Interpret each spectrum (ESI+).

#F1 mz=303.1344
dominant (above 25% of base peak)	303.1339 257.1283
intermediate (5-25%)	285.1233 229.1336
Ion formula C16H19N2O4+; adduct and structure open. Estimated probability 1.00. Elutes at 4.1 min.
Peak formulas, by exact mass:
- m/z 229.1336 C14H17N2O+ (loss of C2H2O3)
- m/z 257.1283 C15H17N2O2+ (loss of CH2O2)
- m/z 285.1233 C16H17N2O3+ (loss of H2O)
- m/z 303.1339 C16H19N2O4+ precursor

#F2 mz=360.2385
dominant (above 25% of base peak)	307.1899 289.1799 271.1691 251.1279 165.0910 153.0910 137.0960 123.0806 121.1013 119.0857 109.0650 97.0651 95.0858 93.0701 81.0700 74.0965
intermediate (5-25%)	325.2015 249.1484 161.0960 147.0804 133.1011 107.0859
Ion formula C18H34NO6+; adduct and structure open. Estimated probability 1.00. Elutes at 4.1 min.
Peak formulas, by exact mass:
- m/z 81.0700 C6H9+
- m/z 93.0701 C7H9+
- m/z 95.0858 C7H11+
- m/z 97.0651 C6H9O+
- m/z 107.0859 C8H11+
- m/z 109.0650 C7H9O+
- m/z 119.0857 C9H11+
- m/z 121.1013 C9H13+
- m/z 123.0806 C8H11O+
- m/z 133.1011 C10H13+
- m/z 137.0960 C9H13O+
- m/z 147.0804 C10H11O+
- m/z 153.0910 C9H13O2+
- m/z 161.0960 C11H13O+
- m/z 165.0910 C10H13O2+
- m/z 249.1484 C15H21O3+
- m/z 271.1691 C18H23O2+ (loss of H11NO4)
- m/z 289.1799 C18H25O3+ (loss of H9NO3)
- m/z 307.1899 C18H27O4+ (loss of 2 H2O + NH3)
- m/z 325.2015 C18H29O5+ (loss of H2O + NH3)

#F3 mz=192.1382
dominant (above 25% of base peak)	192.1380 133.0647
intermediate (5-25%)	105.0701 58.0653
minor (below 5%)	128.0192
Ion formula C12H18NO+; adduct and structure open. Estimated probability 0.91. Elutes at 4.1 min.
Chance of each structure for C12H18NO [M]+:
- (4-acetylphenyl)methyl-trimethylazanium, CC(=O)c1ccc(C[N+](C)(C)C)cc1 (30%)
- not listed (70%)
Peak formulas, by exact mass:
- m/z 58.0653 C3H8N+
- m/z 105.0701 C8H9+ (loss of C4H9NO)
- m/z 133.0647 C9H9O+ (loss of C3H9N)
- m/z 192.1380 C12H18NO+ precursor

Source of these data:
Species named by the depositors: Cyanobacteria
MS platform: Q Exactive
Study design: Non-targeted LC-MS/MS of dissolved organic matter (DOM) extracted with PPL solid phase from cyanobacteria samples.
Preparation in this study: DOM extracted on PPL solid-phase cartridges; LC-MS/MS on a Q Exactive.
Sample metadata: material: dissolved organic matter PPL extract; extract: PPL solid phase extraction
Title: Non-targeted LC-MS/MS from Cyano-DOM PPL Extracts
